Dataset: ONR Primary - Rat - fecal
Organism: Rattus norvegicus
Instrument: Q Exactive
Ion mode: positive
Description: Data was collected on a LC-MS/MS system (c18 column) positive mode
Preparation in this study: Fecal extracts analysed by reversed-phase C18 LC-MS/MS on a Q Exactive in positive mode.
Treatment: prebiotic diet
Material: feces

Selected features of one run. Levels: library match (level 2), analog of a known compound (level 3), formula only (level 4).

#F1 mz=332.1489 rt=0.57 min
mz=332.149, int=100, label=C18H22NO5+ precursor | mz=232.097, int=23, label=C13H14NO3+ (C5H8O2 lost) | mz=172.097, int=17, label=C8H14NO3+ (C10H8O2 lost) | mz=84.081, int=16, label=C5H10N+ | mz=101.060, int=16, label=C5H9O2+ | mz=55.055, int=6, label=C4H7+ | mz=301.133, int=6 | mz=86.097, int=5, label=C5H12N+ | mz=144.102, int=4, label=C7H14NO2+ (C11H8O3 lost) | mz=315.098, int=3 | mz=129.102, int=3 | mz=96.988, int=3
Assignment: Ion formula probably C18H22NO5+.

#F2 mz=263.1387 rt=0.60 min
mz=263.139, int=100, label=C14H19N2O3+ precursor | mz=163.087, int=28, label=C9H11N2O+ (C5H8O2 lost) | mz=99.044, int=11, label=C5H7O2+ (C9H12N2O lost) | mz=55.055, int=5, label=C4H7+ | mz=101.060, int=5, label=C5H9O2+ (C9H10N2O lost) | mz=84.081, int=4, label=C5H10N+ (C9H9NO3 lost) | mz=138.028, int=3 | mz=110.092, int=3 | mz=70.997, int=2
Assignment: The ion is C14H19N2O3+.

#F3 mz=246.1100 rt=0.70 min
mz=121.065, int=100, label=C8H9O+ (C6H7NO2 lost) | mz=126.055, int=54, label=C6H8NO2+ (C8H8O lost) | mz=246.113, int=24, label=C14H16NO3+ precursor | mz=108.045, int=12, label=C6H6NO+ (C8H10O2 lost) | mz=70.066, int=10, label=C4H8N+ (C10H8O3 lost) | mz=200.128, int=9 | mz=100.075, int=7, label=C5H10NO+ (C9H6O2 lost) | mz=82.916, int=6 | mz=72.078, int=5 | mz=84.007, int=5
Assignment: The ion is C14H16NO3+.

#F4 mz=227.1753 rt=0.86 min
mz=227.175, int=100, label=C12H23N2O2+ precursor | mz=209.165, int=23, label=C12H21N2O+ (H2O lost) | mz=96.080, int=12, label=C6H10N+ (C6H13NO2 lost) | mz=114.091, int=10, label=C6H12NO+ (C6H11NO lost) | mz=126.055, int=9, label=C6H8NO2+ (C6H15N lost) | mz=90.977, int=8 | mz=68.880, int=6 | mz=84.080, int=5, label=C5H10N+ (C7H13NO2 lost) | mz=50.072, int=5
Assignment: The ion is C12H23N2O2+.

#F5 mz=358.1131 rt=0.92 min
mz=179.034, int=100, label=C9H7O4+ (C6H13NO5 lost) | mz=151.039, int=87, label=C8H7O3+ | mz=150.055, int=31, label=C8H8NO2+ | mz=178.050, int=28, label=C9H8NO3+ (C6H12O6 lost) | mz=196.060, int=25, label=C9H10NO4+ (C6H10O5 lost) | mz=107.049, int=11, label=C7H7O+ | mz=134.061, int=11, label=C8H8NO+ | mz=79.054, int=10, label=C6H7+ | mz=182.045, int=10, label=C8H8NO4+ (C7H12O5 lost) | mz=238.071, int=9, label=C11H12NO5+ (C4H8O4 lost) | mz=220.060, int=9, label=C11H10NO4+ (C4H10O5 lost) | mz=180.038, int=8 | mz=138.055, int=7, label=C7H8NO2+ | mz=122.060, int=7, label=C7H8NO+ | mz=106.065, int=6, label=C7H8N+ | mz=106.936, int=6 | mz=63.022, int=6 | mz=78.979, int=6 | mz=160.040, int=5, label=C9H6NO2+ (C6H14O7 lost) | mz=61.091, int=5 | mz=190.844, int=5
Assignment: The ion is C15H20NO9+.

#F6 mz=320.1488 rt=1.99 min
mz=320.148, int=100, label=C17H22NO5+ precursor | mz=202.086, int=43, label=C12H12NO2+ (C5H10O3 lost) | mz=220.097, int=27, label=C12H14NO3+ (C5H8O2 lost) | mz=101.060, int=26, label=C5H9O2+ | mz=55.055, int=7, label=C4H7+ | mz=174.091, int=6, label=C11H12NO+ (C6H10O4 lost) | mz=199.068, int=6 | mz=148.989, int=6
Assignment: Ion formula probably C17H22NO5+.

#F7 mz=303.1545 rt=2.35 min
mz=130.050, int=100, label=C5H8NO3+ (C8H15NO3 lost) | mz=86.097, int=93, label=C5H12N+ | mz=198.112, int=41, label=C10H16NO3+ (C3H7NO3 lost) | mz=144.102, int=34, label=C7H14NO2+ (C6H9NO4 lost) | mz=132.102, int=31, label=C6H14NO2+ (C7H9NO4 lost) | mz=84.045, int=20, label=C4H6NO+ | mz=257.149, int=13, label=C12H21N2O4+ (CH2O2 lost) | mz=170.118, int=13, label=C9H16NO2+ (C4H7NO4 lost) | mz=172.060, int=12, label=C7H10NO4+ (C6H13NO2 lost) | mz=243.134, int=6, label=C11H19N2O4+ (C2H4O2 lost) | mz=152.107, int=5, label=C9H14NO+ (C4H9NO5 lost) | mz=197.129, int=5, label=C10H17N2O2+ (C3H6O4 lost) | mz=261.144, int=5, label=C11H21N2O5+ (C2H2O lost) | mz=69.070, int=4
Assignment: C13H23N2O6+; most likely C13H22N2O6 as [M+H]+. No structure assigned.
Candidates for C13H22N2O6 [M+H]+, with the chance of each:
CC(=O)NC(CCC(=O)NC(CC(C)C)C(=O)O)C(=O)O (in silico) 0.19
something else 0.81

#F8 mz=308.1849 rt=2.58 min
mz=308.185, int=100, label=C17H26NO4+ precursor | mz=208.134, int=23, label=C12H18NO2+ (C5H8O2 lost) | mz=190.122, int=22, label=C12H16NO+ (C5H10O3 lost) | mz=101.060, int=16, label=C5H9O2+ | mz=55.055, int=9, label=C4H7+ | mz=70.065, int=4, label=C4H8N+ | mz=146.064, int=3 | mz=83.049, int=3, label=C5H7O+ | mz=57.059, int=3 | mz=84.081, int=2, label=C5H10N+
Assignment: Ion formula probably C17H26NO4+.

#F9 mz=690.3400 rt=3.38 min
mz=213.123, int=100, label=C10H17N2O3+ | mz=70.065, int=31, label=C4H8N+ | mz=116.071, int=16, label=C5H10NO2+ | mz=214.126, int=5 | mz=245.095, int=5 | mz=217.100, int=3 | mz=175.091, int=3
Assignment: The ion is C30H52N5O11S+.

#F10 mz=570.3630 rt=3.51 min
mz=162.076, int=100, label=C6H12NO4+ | mz=72.045, int=33, label=C3H6NO+ | mz=96.044, int=24, label=C5H6NO+ | mz=144.066, int=19, label=C6H10NO3+ | mz=126.055, int=18, label=C6H8NO2+ | mz=98.060, int=6, label=C5H8NO+ | mz=84.044, int=5, label=C4H6NO+ | mz=355.264, int=4 | mz=163.079, int=3
Assignment: C30H52NO9+; most likely C30H51NO9 as [M+H]+. No structure assigned. Likely class: Steroids and steroid derivatives.

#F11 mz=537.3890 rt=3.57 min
mz=84.081, int=100, label=C5H10N+ | mz=129.102, int=61, label=C6H13N2O+ | mz=130.086, int=55, label=C6H12NO2+ | mz=537.386, int=52, label=C30H53N2O6+ precursor | mz=147.113, int=38, label=C6H15N2O2+ | mz=501.369, int=7, label=C30H49N2O4+ (2 H2O lost) | mz=159.116, int=5 | mz=337.251, int=5 | mz=213.163, int=4, label=C16H21+ | mz=77.916, int=4 | mz=62.898, int=3 | mz=59.986, int=3
Assignment: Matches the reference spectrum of Lys-bMCA. Formula C30H52N2O6, ion [M+H]+, structure C1CC2(C)C(C(C)CCC(=O)NC(CCCCN)C(=O)O)CCC2C2C(O)C(O)C3CC(O)CCC3(C)C12. The spectrum does not separate it from Lys-CA (CC(CCC(=O)NC(CCCCN)C(=O)O)C1CCC2C3C(O)CC4CC(O)CCC4(C)C3CC(O)C12C).

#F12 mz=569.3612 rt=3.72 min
mz=134.027, int=100, label=C4H8NO2S+ | mz=162.076, int=75, label=C6H12NO4+ | mz=56.050, int=51, label=C3H6N+ | mz=569.367, int=28, label=C30H53N2O6S+ precursor | mz=179.086, int=21 | mz=96.045, int=18, label=C5H6NO+ | mz=72.045, int=17, label=C3H6NO+ | mz=533.342, int=15, label=C30H49N2O4S+ (2 H2O lost) | mz=144.066, int=13, label=C6H10NO3+ | mz=88.022, int=9, label=C3H6NS+ | mz=551.351, int=7, label=C30H51N2O5S+ (H2O lost) | mz=474.317, int=5 | mz=414.282, int=5 | mz=337.255, int=5, label=C21H37OS+ | mz=126.055, int=4, label=C6H8NO2+ | mz=195.804, int=4 | mz=307.300, int=4 | mz=133.101, int=4 | mz=94.117, int=3
Assignment: C30H53N2O6S+; most likely C30H52N2O6S as [M+H]+. No structure assigned. Likely class: Steroids and steroid derivatives.

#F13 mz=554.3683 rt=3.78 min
mz=162.076, int=100, label=C6H12NO4+ | mz=72.045, int=35, label=C3H6NO+ | mz=96.044, int=32, label=C5H6NO+ | mz=144.066, int=20, label=C6H10NO3+ | mz=126.055, int=18, label=C6H8NO2+ | mz=357.281, int=5 | mz=98.060, int=4 | mz=182.827, int=3 | mz=278.003, int=3 | mz=164.008, int=3 | mz=180.087, int=3 | mz=188.012, int=3
Assignment: C30H52NO8+; most likely C30H51NO8 as [M+H]+. No structure assigned.

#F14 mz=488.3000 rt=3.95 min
mz=134.045, int=100, label=C4H8NO4+ | mz=88.040, int=21, label=C3H6NO2+ | mz=337.251, int=21 | mz=109.101, int=11, label=C8H13+ | mz=319.244, int=10 | mz=159.117, int=8, label=C12H15+ | mz=116.034, int=7, label=C4H6NO3+ | mz=95.085, int=7, label=C7H11+ | mz=105.070, int=7, label=C8H9+ | mz=145.101, int=7, label=C11H13+ | mz=135.117, int=7, label=C10H15+ | mz=119.086, int=7, label=C9H11+ | mz=107.085, int=6, label=C8H11+ | mz=289.917, int=6 | mz=161.132, int=6, label=C12H17+ | mz=74.024, int=5, label=C2H4NO2+ | mz=241.159, int=5 | mz=277.782, int=5 | mz=68.007, int=5
Assignment: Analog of Lith-O-Asp (CC(CCC(=O)O)C1CCC2C3CCC4CC(OC(=O)C(N)CC(=O)O)CCC4(C)C3CCC12C); mass difference -4.0313, -H4. Likely C28H41NO6, observed as [M+H]+. Treat the relationship as a lead only.

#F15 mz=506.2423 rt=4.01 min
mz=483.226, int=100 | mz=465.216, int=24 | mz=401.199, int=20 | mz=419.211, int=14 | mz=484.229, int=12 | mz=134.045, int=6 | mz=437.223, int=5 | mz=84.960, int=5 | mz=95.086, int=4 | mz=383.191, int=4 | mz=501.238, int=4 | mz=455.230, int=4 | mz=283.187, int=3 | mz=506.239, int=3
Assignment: Unknown.

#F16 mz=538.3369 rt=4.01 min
mz=148.060, int=100, label=C5H10NO4+ | mz=130.050, int=51, label=C5H8NO3+ | mz=84.045, int=20, label=C4H6NO+ | mz=484.306, int=13, label=C29H42NO5+ (3 H2O lost) | mz=337.251, int=13 | mz=102.055, int=12, label=C4H8NO2+ | mz=319.243, int=11 | mz=161.133, int=9, label=C12H17+ | mz=502.320, int=8 | mz=246.741, int=8 | mz=534.385, int=8 | mz=534.297, int=6 | mz=69.004, int=6 | mz=60.032, int=5 | mz=56.013, int=4, label=C2H2NO+
Assignment: C29H48NO8+; most likely C29H47NO8 as [M+H]+. No structure assigned.

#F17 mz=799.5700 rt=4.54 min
mz=355.263, int=100, label=C24H35O2+ | mz=373.273, int=36, label=C24H37O3+ | mz=337.251, int=22 | mz=159.117, int=18, label=C12H15+ | mz=356.268, int=12 | mz=147.117, int=12, label=C11H15+ | mz=161.133, int=8, label=C12H17+ | mz=374.278, int=8 | mz=173.132, int=7, label=C13H17+ | mz=107.086, int=4, label=C8H11+ | mz=133.101, int=4, label=C10H13+ | mz=81.070, int=4 | mz=213.164, int=4 | mz=185.133, int=4 | mz=319.244, int=3 | mz=105.070, int=3
Assignment: The ion is C48H79O9+. Another ion of the same compound would help confirm this.

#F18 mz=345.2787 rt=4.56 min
mz=135.117, int=100, label=C10H15+ | mz=107.086, int=73, label=C8H11+ | mz=345.279, int=63, label=C23H37O2+ precursor | mz=149.132, int=54, label=C11H17+ (C12H20O2 lost) | mz=95.086, int=52, label=C7H11+ | mz=249.185, int=48, label=C16H25O2+ (C7H12 lost) | mz=81.070, int=46, label=C6H9+ | mz=121.101, int=43, label=C9H13+ | mz=235.170, int=37, label=C15H23O2+ (C8H14 lost) | mz=109.101, int=35, label=C8H13+ | mz=67.054, int=30, label=C5H7+ | mz=93.070, int=27, label=C7H9+ | mz=203.179, int=24, label=C15H23+ (C8H14O2 lost) | mz=163.149, int=22, label=C12H19+ (C11H18O2 lost) | mz=133.101, int=21, label=C10H13+ | mz=147.117, int=20, label=C11H15+ (C12H22O2 lost) | mz=161.133, int=18, label=C12H17+ (C11H20O2 lost) | mz=175.148, int=16, label=C13H19+ (C10H18O2 lost) | mz=159.117, int=14, label=C12H15+ (C11H22O2 lost) | mz=119.086, int=13, label=C9H11+ | mz=83.086, int=13, label=C6H11+ | mz=79.054, int=12, label=C6H7+ | mz=189.163, int=12, label=C14H21+ (C9H16O2 lost) | mz=105.070, int=12, label=C8H9+ | mz=97.101, int=11, label=C7H13+ | mz=136.120, int=11 | mz=181.122, int=11, label=C11H17O2+ (C12H20 lost) | mz=55.055, int=10, label=C4H7+ | mz=195.138, int=10, label=C12H19O2+ (C11H18 lost) | mz=199.148, int=10, label=C15H19+ (C8H18O2 lost) | mz=167.107, int=10, label=C10H15O2+ (C13H22 lost) | mz=153.091, int=10, label=C9H13O2+ (C14H24 lost) | mz=162.136, int=10 | mz=69.070, int=9, label=C5H9+ | mz=101.060, int=9, label=C5H9O2+ | mz=213.164, int=9, label=C16H21+ (C7H16O2 lost)
Assignment: The ion is C23H37O2+.
Candidates, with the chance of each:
CC(CCC(=O)O)C1CCC2C1CCC1C2CCC2CC(O)CCC21C as [M+H-H2O]+ 0.13
CC(CCC(=O)O)C1CCC2C3CCC4CC(O)CCC4C3CCC12C as [M+H-H2O]+ 0.09
Cardanolide, CC12CCCCC1CCC1C2CCC2(C)C(C3COC(=O)C3)CCC12 as [M+H]+ 0.03
something else 0.75
